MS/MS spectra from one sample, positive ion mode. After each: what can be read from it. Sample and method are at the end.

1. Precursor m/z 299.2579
299.2579|999 = C18H35O3+ precursor;281.2477|182 = C18H33O2+;263.2370|158 = C18H31O+;253.2523|178 = C17H33O+;245.2259|123 = C18H29+
141.1269|294 = C9H17O+;123.1175|82 = C9H15+;97.1000|125 = C7H13+;83.0842|87;81.0694|92 = C6H9+
-> Ion formula C18H35O3+; adduct and structure open. Class: Fatty Acyls. Retention time: 6.8 min.

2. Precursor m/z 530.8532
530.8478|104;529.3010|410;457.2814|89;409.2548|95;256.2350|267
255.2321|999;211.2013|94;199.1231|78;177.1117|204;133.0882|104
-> Unassigned. Retention time: 6.9 min.

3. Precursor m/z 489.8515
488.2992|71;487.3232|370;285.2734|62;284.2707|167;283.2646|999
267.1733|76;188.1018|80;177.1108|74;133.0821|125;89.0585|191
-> Not annotated. Retention time: 7.5 min.

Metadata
Source: Homo sapiens
Acquired on: maXis
Study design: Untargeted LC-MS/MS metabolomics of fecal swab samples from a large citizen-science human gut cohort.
Material: feces
Extract: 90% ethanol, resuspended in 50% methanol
Dataset: AmericanGut3K dataset
